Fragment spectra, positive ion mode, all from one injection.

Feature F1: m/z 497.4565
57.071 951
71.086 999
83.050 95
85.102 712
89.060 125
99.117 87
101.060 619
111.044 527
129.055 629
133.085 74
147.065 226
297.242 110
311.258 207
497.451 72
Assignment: The ion is C31H61O4+. Likely class: Fatty Acyls. (p = 0.99). RT 0.6 min.
Assigned peaks: 57.071: C4H9+ | 71.086: C5H11+ | 83.050: C5H7O+ | 85.102: C6H13+ | 99.117: C7H15+ | 101.060: C5H9O2+ | 111.044: C6H7O2+ | 129.055: C6H9O3+ | 147.065: C6H11O4+ | 311.258: C19H35O3+

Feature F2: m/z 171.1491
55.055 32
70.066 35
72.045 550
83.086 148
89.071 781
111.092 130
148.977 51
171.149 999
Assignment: Likely formula C9H18N2O ([M+H]+, ion C9H19N2O+). (p = 0.92). RT 0.6 min.
Assigned peaks: 55.055: C4H7+ | 70.066: C4H8N+ | 72.045: C3H6NO+ (C6H13N lost) | 83.086: C6H11+ (C3H8N2O lost) | 89.071: C3H9N2O+ (C6H10 lost) | 111.092: C6H11N2+ (C3H8O lost) | 171.149: C9H19N2O+ (precursor)
Candidates for C9H18N2O [M+H]+, with the chance of each: 0.28 3-Cyclohexyl-1,1-dimethylurea, CN(C)C(=O)NC1CCCCC1 | 0.72 something else

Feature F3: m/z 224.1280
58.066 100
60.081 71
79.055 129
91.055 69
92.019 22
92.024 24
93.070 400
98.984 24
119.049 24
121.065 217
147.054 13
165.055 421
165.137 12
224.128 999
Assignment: The ion is C12H18NO3+. (p = 1.00). RT 0.7 min.
Assigned peaks: 58.066: C3H8N+ | 60.081: C3H10N+ | 79.055: C6H7+ | 91.055: C7H7+ | 93.070: C7H9+ | 119.049: C8H7O+ | 121.065: C8H9O+ | 165.055: C9H9O3+ (C3H9N lost) | 224.128: C12H18NO3+ (precursor)
Candidates for C12H18NO3 [M]+, with the chance of each: 0.10 tyrosine betaine, C[N+](C)(C)C(Cc1ccc(O)cc1)C(=O)O | 0.05 C[N+](C)(C)CC(OC(=O)O)c1ccccc1 (in silico) | 0.85 something else

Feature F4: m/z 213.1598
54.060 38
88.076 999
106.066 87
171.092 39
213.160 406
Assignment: Likely formula C11H20N2O2 ([M+H]+, ion C11H21N2O2+). Likely class: Oxazinanes. (p = 0.98). RT 0.7 min.
Assigned peaks: 88.076: C4H10NO+ | 106.066: C7H8N+ | 213.160: C11H21N2O2+ (precursor)
Candidates for C11H20N2O2 [M+H]+, with the chance of each: 0.25 N-cyclohexylmorpholine-4-carboxamide, O=C(NC1CCCCC1)N1CCOCC1 | 0.75 something else

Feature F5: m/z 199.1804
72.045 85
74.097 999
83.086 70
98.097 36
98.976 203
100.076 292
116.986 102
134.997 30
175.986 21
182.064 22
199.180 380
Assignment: Likely formula C11H22N2O ([M+H]+, ion C11H23N2O+). (p = 0.96). RT 0.7 min.
Assigned peaks: 72.045: C3H6NO+ | 74.097: C4H12N+ | 83.086: C6H11+ | 100.076: C5H10NO+ (C6H13N lost) | 199.180: C11H23N2O+ (precursor)
Candidates for C11H22N2O [M+H]+, with the chance of each: 0.13 3-cyclohexyl-1,1-diethylurea, CCN(CC)C(=O)NC1CCCCC1 | 0.87 something else

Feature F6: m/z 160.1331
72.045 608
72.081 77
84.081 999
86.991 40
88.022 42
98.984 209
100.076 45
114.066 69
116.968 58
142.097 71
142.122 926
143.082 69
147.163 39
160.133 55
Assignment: The ion is C8H18NO2+. (p = 1.00). RT 0.8 min.
Assigned peaks: 72.045: C3H6NO+ (C5H12O lost) | 72.081: C4H10N+ (C4H8O2 lost) | 84.081: C5H10N+ (C3H8O2 lost) | 100.076: C5H10NO+ (C3H8O lost) | 142.122: C8H16NO+ (H2O lost) | 160.133: C8H18NO2+ (precursor)

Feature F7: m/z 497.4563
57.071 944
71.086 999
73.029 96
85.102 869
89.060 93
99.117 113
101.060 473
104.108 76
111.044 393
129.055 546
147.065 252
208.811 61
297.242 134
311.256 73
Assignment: The ion is C31H61O4+. Likely class: Fatty Acyls. (p = 0.99). RT 1.0 min.
Assigned peaks: 57.071: C4H9+ | 71.086: C5H11+ | 73.029: C3H5O2+ | 85.102: C6H13+ | 99.117: C7H15+ | 101.060: C5H9O2+ | 111.044: C6H7O2+ | 129.055: C6H9O3+ | 147.065: C6H11O4+ | 297.242: C18H33O3+

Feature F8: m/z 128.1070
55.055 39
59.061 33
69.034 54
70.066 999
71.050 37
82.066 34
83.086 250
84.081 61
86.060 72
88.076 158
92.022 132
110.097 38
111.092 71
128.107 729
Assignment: The ion is C7H14NO+. (p = 0.99). RT 1.2 min.
Assigned peaks: 69.034: C4H5O+ (C3H9N lost) | 70.066: C4H8N+ (C3H6O lost) | 83.086: C6H11+ (CH3NO lost) | 84.081: C5H10N+ (C2H4O lost) | 86.060: C4H8NO+ (C3H6 lost) | 88.076: C4H10NO+ (C3H4 lost) | 128.107: C7H14NO+ (precursor)

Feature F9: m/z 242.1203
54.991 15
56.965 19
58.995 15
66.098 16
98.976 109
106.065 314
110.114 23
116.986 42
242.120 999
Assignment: Not annotated. RT 1.3 min.

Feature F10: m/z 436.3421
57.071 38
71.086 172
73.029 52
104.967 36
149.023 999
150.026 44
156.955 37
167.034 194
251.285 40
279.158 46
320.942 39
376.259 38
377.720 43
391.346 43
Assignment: Likely formula C26H42O4 ([M+NH4]+, ion C26H46NO4+). Likely class: Benzene and substituted derivatives. (p = 0.90). RT 1.3 min.
Assigned peaks: 71.086: C5H11+ | 73.029: C3H5O2+ | 149.023: C8H5O3+ | 167.034: C8H7O4+
Candidates for C26H42O4 [M+NH4]+, with the chance of each: 0.11 Dinonyl phthalate, CCCCCCCCCOC(=O)c1ccccc1C(=O)OCCCCCCCCC | 0.05 Octyl decyl phthalate, CCCCCCCCCCOC(=O)c1ccccc1C(=O)OCCCCCCCC | 0.04 1-O-heptyl 2-O-undecyl benzene-1,2-dicarboxylate, CCCCCCCCCCCOC(=O)c1ccccc1C(=O)OCCCCCCC | 0.03 bis(2-ethylheptyl) benzene-1,2-dicarboxylate, CCCCCC(CC)COC(=O)c1ccccc1C(=O)OCC(CC)CCCCC | 0.77 something else

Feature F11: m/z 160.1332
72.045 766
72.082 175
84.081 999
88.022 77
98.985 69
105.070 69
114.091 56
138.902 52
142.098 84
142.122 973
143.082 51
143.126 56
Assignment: The ion is C8H18NO2+. (p = 1.00). RT 1.3 min.
Assigned peaks: 72.045: C3H6NO+ (C5H12O lost) | 72.082: C4H10N+ (C4H8O2 lost) | 84.081: C5H10N+ (C3H8O2 lost) | 114.091: C6H12NO+ (C2H6O lost) | 142.122: C8H16NO+ (H2O lost)

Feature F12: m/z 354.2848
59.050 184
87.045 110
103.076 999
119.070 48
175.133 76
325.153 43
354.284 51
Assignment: Likely formula C17H36O6 ([M+NH4]+, ion C17H40NO6+). Likely class: Organooxygen compounds. (p = 0.94). RT 1.4 min.
Assigned peaks: 59.050: C3H7O+ | 87.045: C4H7O2+ | 103.076: C5H11O2+ | 119.070: C5H11O3+ | 175.133: C9H19O3+ | 354.284: C17H40NO6+ (precursor)
Candidates for C17H36O6 [M+NH4]+, with the chance of each: 0.42 CCCCOCCOCCOCOCCOCCOCCCC | 0.58 something else

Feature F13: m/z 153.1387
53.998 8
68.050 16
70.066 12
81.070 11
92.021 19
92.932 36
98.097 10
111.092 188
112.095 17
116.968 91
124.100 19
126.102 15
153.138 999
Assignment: The ion is C9H17N2+. (p = 0.99). RT 1.5 min.
Assigned peaks: 68.050: C4H6N+ (C5H11N lost) | 70.066: C4H8N+ (C5H9N lost) | 81.070: C6H9+ (C3H8N2 lost) | 98.097: C6H12N+ (C3H5N lost) | 111.092: C6H11N2+ (C3H6 lost) | 153.138: C9H17N2+ (precursor)

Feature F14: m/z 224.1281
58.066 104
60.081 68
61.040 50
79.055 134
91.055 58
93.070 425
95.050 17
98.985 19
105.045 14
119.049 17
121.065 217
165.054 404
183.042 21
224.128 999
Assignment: The ion is C12H18NO3+. (p = 1.00). RT 1.5 min.
Assigned peaks: 58.066: C3H8N+ | 60.081: C3H10N+ | 79.055: C6H7+ | 91.055: C7H7+ | 93.070: C7H9+ | 95.050: C6H7O+ | 119.049: C8H7O+ | 121.065: C8H9O+ | 165.054: C9H9O3+ (C3H9N lost) | 224.128: C12H18NO3+ (precursor)
Candidates for C12H18NO3 [M]+, with the chance of each: 0.10 tyrosine betaine, C[N+](C)(C)C(Cc1ccc(O)cc1)C(=O)O | 0.05 C[N+](C)(C)CC(OC(=O)O)c1ccccc1 (in silico) | 0.85 something else

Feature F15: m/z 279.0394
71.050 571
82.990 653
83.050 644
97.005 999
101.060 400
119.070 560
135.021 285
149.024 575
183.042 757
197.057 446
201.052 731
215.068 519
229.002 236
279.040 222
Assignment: The ion is C8H17KO6P+. Another ion of the same compound would help confirm this. (p = 0.95). RT 1.6 min.
Assigned peaks: 71.050: C4H7O+ | 83.050: C5H7O+ | 101.060: C5H9O2+ | 119.070: C5H11O3+ | 279.040: C8H17KO6P+ (precursor)

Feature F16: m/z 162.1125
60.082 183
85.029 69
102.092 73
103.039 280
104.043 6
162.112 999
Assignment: The ion is C7H16NO3+. (p = 1.00). RT 1.6 min.
Assigned peaks: 60.082: C3H10N+ | 85.029: C4H5O2+ (C3H11NO lost) | 102.092: C5H12NO+ (C2H4O2 lost) | 103.039: C4H7O3+ (C3H9N lost) | 162.112: C7H16NO3+ (precursor)

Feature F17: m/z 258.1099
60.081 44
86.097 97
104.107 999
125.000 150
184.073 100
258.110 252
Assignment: Putatively Glycero-3-phosphocholine (C8H21NO6P, [M]+): C[N+](C)(C)CCOP(=O)(O)OCC(O)CO. (Lipids and lipid-like molecules / Glycerophospholipids). RT 1.6 min.
Assigned peaks: 60.081: C3H10N+ | 86.097: C5H12N+ | 104.107: C5H14NO+ | 125.000: C2H6O4P+ | 184.073: C5H15NO4P+ (C3H6O2 lost) | 258.110: C8H21NO6P+ (precursor)

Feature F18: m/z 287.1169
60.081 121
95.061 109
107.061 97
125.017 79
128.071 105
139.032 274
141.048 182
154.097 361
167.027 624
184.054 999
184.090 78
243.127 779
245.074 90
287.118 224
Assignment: Likely formula C11H19N4O3S ([M]+, ion C11H19N4O3S+). Likely class: Carboxylic acids and derivatives. (p = 0.91). RT 1.6 min.
Assigned peaks: 60.081: C3H10N+ | 95.061: C5H7N2+ | 107.061: C6H7N2+ | 125.017: C5H5N2S+ | 128.071: C6H10NO2+ | 139.032: C6H7N2S+ | 141.048: C6H9N2S+ | 154.097: C7H12N3O+ | 167.027: C7H7N2OS+ | 184.054: C7H10N3OS+ | 184.090: C8H14N3S+ | 243.127: C10H19N4OS+ (CO2 lost) | 287.118: C11H19N4O3S+ (precursor)
Candidates for C11H19N4O3S [M]+, with the chance of each: 0.17 C[N+](C)(C)C(Cc1cnc(SCC(N)=O)[nH]1)C(=O)O (in silico) | 0.83 something else

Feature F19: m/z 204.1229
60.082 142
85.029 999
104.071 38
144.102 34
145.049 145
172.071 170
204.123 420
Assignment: The ion is C9H18NO4+. Likely class: Carboxylic acids and derivatives. (p = 1.00). RT 1.6 min.
Assigned peaks: 60.082: C3H10N+ | 85.029: C4H5O2+ | 145.049: C6H9O4+ (C3H9N lost) | 204.123: C9H18NO4+ (precursor)

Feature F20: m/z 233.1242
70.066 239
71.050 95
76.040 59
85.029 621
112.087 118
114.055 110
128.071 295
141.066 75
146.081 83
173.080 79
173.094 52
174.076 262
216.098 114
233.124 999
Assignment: Likely formula C8H16N4O4 ([M+H]+, ion C8H17N4O4+). Likely class: Carboxylic acids and derivatives. (p = 0.98). RT 1.6 min.
Assigned peaks: 70.066: C4H8N+ | 71.050: C4H7O+ | 76.040: C2H6NO2+ | 85.029: C4H5O2+ | 112.087: C5H10N3+ | 114.055: C5H8NO2+ | 128.071: C6H10NO2+ | 141.066: C6H9N2O2+ (C2H8N2O2 lost) | 146.081: C6H12NO3+ (C2H5N3O lost) | 216.098: C8H14N3O4+ (NH3 lost) | 233.124: C8H17N4O4+ (precursor)
Candidates for C8H16N4O4 [M+H]+, with the chance of each: 0.23 COC(=O)NC(CCCN=C(N)N)C(=O)O | 0.03 NC(N)=NCCCC(NC(=O)CO)C(=O)O | 0.74 something else

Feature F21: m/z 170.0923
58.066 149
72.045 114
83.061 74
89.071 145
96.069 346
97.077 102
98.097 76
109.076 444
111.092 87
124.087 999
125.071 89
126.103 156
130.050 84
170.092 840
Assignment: Level 3: C7H11N3O2 | [M+H]+ | 3-methylhistidine or isomer | Cn1cncc1CC(N)C(=O)O Could also be 1-Methyl-L-histidine (Cn1cnc(CC(N)C(=O)O)c1). Class: Organic acids and derivatives / Carboxylic acids and derivatives. RT 1.6 min.
Assigned peaks: 83.061: C4H7N2+ (C3H5NO2 lost) | 97.077: C5H9N2+ (C2H3NO2 lost) | 109.076: C6H9N2+ (CH3NO2 lost) | 124.087: C6H10N3+ (CH2O2 lost) | 125.071: C6H9N2O+ (CH3NO lost) | 126.103: C6H12N3+ (CO2 lost) | 170.092: C7H12N3O2+ (precursor)

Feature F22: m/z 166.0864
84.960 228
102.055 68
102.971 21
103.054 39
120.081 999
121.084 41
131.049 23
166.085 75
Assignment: Level 2: Phenylalanine | C9H11NO2 | [M+H]+ | NC(Cc1ccccc1)C(=O)O. Compound class: Organic acids and derivatives / Carboxylic acids and derivatives. RT 1.6 min.
Assigned peaks: 103.054: C8H7+ (CH5NO2 lost) | 120.081: C8H10N+ (CH2O2 lost) | 131.049: C9H7O+ (H2O + NH3 lost) | 166.085: C9H12NO2+ (precursor)

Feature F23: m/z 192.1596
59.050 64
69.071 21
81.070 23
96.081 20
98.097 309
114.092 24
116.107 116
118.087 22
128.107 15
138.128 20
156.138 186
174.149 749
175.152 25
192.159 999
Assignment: Neutral formula C9H21NO3 ([M+H]+); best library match Triisopropanolamine, SMILES CC(O)CN(CC(C)O)CC(C)O. No standard was run, so an isomer is possible. RT 1.6 min.
Assigned peaks: 59.050: C3H7O+ | 81.070: C6H9+ | 96.081: C6H10N+ (C3H12O3 lost) | 98.097: C6H12N+ (C3H10O3 lost) | 114.092: C6H12NO+ (C3H10O2 lost) | 116.107: C6H14NO+ (C3H8O2 lost) | 138.128: C9H16N+ (3 H2O lost) | 156.138: C9H18NO+ (2 H2O lost) | 174.149: C9H20NO2+ (H2O lost) | 192.159: C9H22NO3+ (precursor)

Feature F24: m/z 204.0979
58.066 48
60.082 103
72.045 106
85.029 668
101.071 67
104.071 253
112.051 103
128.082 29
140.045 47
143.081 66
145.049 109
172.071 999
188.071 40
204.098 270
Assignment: The ion is C7H14N3O4+. Likely class: Carboxylic acids and derivatives. (p = 0.94). RT 1.6 min.
Assigned peaks: 58.066: C3H8N+ | 60.082: C3H10N+ | 72.045: C3H6NO+ | 85.029: C4H5O2+ | 101.071: C4H9N2O+ | 104.071: C4H10NO2+ | 112.051: C4H6N3O+ (C3H8O3 lost) | 140.045: C5H6N3O2+ (C2H8O2 lost) | 143.081: C6H11N2O2+ (CH3NO2 lost) | 145.049: C6H9O4+ (CH5N3 lost) | 172.071: C6H10N3O3+ (CH4O lost) | 204.098: C7H14N3O4+ (precursor)

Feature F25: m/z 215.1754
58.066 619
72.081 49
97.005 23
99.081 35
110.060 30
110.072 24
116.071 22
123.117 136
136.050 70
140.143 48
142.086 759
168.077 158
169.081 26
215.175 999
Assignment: Likely formula C11H22N2O2 ([M+H]+, ion C11H23N2O2+). (p = 0.96). RT 1.6 min.
Assigned peaks: 58.066: C3H8N+ | 72.081: C4H10N+ | 99.081: C6H11O+ | 110.060: C6H8NO+ | 123.117: C9H15+ (C2H8N2O2 lost) | 140.143: C9H18N+ (C2H5NO2 lost) | 142.086: C7H12NO2+ (C4H11N lost) | 215.175: C11H23N2O2+ (precursor)
Candidates for C11H22N2O2 [M+H]+, with the chance of each: 0.21 methyl N-(2,2,6,6-tetramethylpiperidin-4-yl)carbamate, COC(=O)NC1CC(C)(C)NC(C)(C)C1 | 0.10 2-hydroxy-N-(2,2,6,6-tetramethylpiperidin-4-yl)acetamide, CC1(C)CC(NC(=O)CO)CC(C)(C)N1 | 0.04 2-[(2,2,6,6-tetramethylpiperidin-4-yl)amino]acetic acid, CC1(C)CC(NCC(=O)O)CC(C)(C)N1 | 0.65 something else

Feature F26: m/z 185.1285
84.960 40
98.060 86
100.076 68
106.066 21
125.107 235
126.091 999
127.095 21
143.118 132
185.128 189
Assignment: The ion is C9H17N2O2+. Likely class: Pyrrolidines. (p = 1.00). RT 1.6 min.
Assigned peaks: 98.060: C5H8NO+ (C4H9NO lost) | 100.076: C5H10NO+ (C4H7NO lost) | 125.107: C7H13N2+ (C2H4O2 lost) | 126.091: C7H12NO+ (C2H5NO lost) | 143.118: C7H15N2O+ (C2H2O lost) | 185.128: C9H17N2O2+ (precursor)

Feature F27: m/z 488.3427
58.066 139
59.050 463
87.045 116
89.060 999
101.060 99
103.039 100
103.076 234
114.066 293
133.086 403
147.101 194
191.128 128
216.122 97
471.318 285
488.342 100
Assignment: Likely formula C22H46O10 ([M+NH4]+, ion C22H50NO10+). Likely class: Organooxygen compounds. (p = 0.94). RT 1.7 min.
Assigned peaks: 59.050: C3H7O+ | 87.045: C4H7O2+ | 89.060: C4H9O2+ | 101.060: C5H9O2+ | 103.039: C4H7O3+ | 103.076: C5H11O2+ | 133.086: C6H13O3+ | 147.101: C7H15O3+ | 191.128: C9H19O4+ | 471.318: C22H47O10+ (NH3 lost) | 488.342: C22H50NO10+ (precursor)
Candidates for C22H46O10 [M+NH4]+, with the chance of each: 0.28 CCCOCCOCCOCCOCCOCCOCCOCCOCCOCCOC | 0.11 COCCOCCOCCOCCOCCOCCOCCOCCOCCOC(C)C | 0.61 something else

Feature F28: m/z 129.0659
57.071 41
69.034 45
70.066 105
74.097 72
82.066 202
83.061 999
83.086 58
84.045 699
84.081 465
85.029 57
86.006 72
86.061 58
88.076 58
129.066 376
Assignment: The ion is C5H9N2O2+. Likely class: Carboxylic acids and derivatives. (p = 1.00). RT 1.7 min.
Assigned peaks: 57.071: C4H9+ (CN2O2 lost) | 69.034: C4H5O+ (CH4N2O lost) | 70.066: C4H8N+ (CHNO2 lost) | 83.061: C4H7N2+ (CH2O2 lost) | 84.045: C4H6NO+ (CH3NO lost) | 85.029: C4H5O2+ (CH4N2 lost) | 86.061: C4H8NO+ (HNCO lost) | 129.066: C5H9N2O2+ (precursor)
Candidates, with the chance of each: 0.30 Glutamine, NC(=O)CCC(N)C(=O)O as [M+H-H2O]+ | 0.17 2-Amino-4-cyanobutanoic acid, N#CCCC(N)C(=O)O as [M+H]+ | 0.06 5-amino-3,4-dihydro-2H-pyrrole-2-carboxylic acid, NC1=NC(C(=O)O)CC1 as [M+H]+ | 0.47 something else

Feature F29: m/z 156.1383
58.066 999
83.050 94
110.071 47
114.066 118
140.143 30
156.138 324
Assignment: The ion is C9H18NO+. Likely class: Piperidines. May be an in-source fragment. (p = 1.00). RT 1.7 min.
Assigned peaks: 58.066: C3H8N+ (C6H10O lost) | 83.050: C5H7O+ (C4H11N lost) | 156.138: C9H18NO+ (precursor)

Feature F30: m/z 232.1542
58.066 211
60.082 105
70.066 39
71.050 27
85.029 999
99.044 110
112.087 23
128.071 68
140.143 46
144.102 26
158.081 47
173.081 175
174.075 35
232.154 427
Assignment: [M+H]+ of CAR 4:0, C11H21NO4 (rule-based lipid annotation). The spectrum gives chain length, not branching or attachment site. RT 1.7 min.
Assigned peaks: 58.066: C3H8N+ | 60.082: C3H10N+ | 85.029: C4H5O2+ | 99.044: C5H7O2+ | 128.071: C6H10NO2+ | 140.143: C9H18N+ (C2H4O4 lost) | 158.081: C7H12NO3+ (C4H10O lost) | 173.081: C8H13O4+ (C3H9N lost) | 232.154: C11H22NO4+ (precursor)

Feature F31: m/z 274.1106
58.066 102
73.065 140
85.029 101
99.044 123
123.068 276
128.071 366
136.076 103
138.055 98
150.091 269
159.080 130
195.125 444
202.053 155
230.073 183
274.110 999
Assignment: Level 4: C12H19NO4S | [M+H]+. RT 1.7 min.
Assigned peaks: 58.066: C3H8N+ | 73.065: C4H9O+ | 85.029: C4H5O2+ | 99.044: C5H7O2+ | 123.068: C7H9NO+• | 128.071: C6H10NO2+ | 136.076: C8H10NO+ | 138.055: C7H8NO2+ | 150.091: C9H12NO+ | 159.080: C11H11O+ | 195.125: C11H17NO2+• | 202.053: C8H12NO3S+ (C4H8O lost) | 274.110: C12H20NO4S+ (precursor)

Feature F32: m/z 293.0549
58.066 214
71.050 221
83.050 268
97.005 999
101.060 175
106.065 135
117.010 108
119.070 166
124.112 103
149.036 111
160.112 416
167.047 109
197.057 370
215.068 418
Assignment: Likely formula C7H18O8P2 ([M+H]+, ion C7H19O8P2+). Likely class: Organic phosphonic acids and derivatives. (p = 0.92). RT 1.7 min.
Assigned peaks: 71.050: C4H7O+ | 83.050: C5H7O+ | 97.005: CH6O3P+ | 101.060: C5H9O2+ | 119.070: C5H11O3+ | 149.036: C5H10O3P+ | 167.047: C5H12O4P+ | 197.057: C6H14O5P+ (CH5O3P lost)
Candidates for C7H18O8P2 [M+H]+, with the chance of each: 0.46 CP(=O)(O)OCC(CO)(CO)COP(C)(=O)O | 0.54 something else

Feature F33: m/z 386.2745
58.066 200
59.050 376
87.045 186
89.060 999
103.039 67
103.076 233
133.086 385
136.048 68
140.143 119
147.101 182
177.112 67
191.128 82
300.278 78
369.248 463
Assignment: The ion is C17H40NO8+. Likely class: Organooxygen compounds. (p = 1.00). RT 1.8 min.
Assigned peaks: 59.050: C3H7O+ | 87.045: C4H7O2+ | 89.060: C4H9O2+ | 103.039: C4H7O3+ | 103.076: C5H11O2+ | 133.086: C6H13O3+ | 147.101: C7H15O3+ | 177.112: C8H17O4+ | 191.128: C9H19O4+ | 369.248: C17H37O8+ (NH3 lost)

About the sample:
Species: Homo sapiens
Acquired on: Q-Exactive MS
Study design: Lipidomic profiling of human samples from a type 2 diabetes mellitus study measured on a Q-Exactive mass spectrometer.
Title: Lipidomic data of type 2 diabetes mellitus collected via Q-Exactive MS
Keywords: metabolomics
Repository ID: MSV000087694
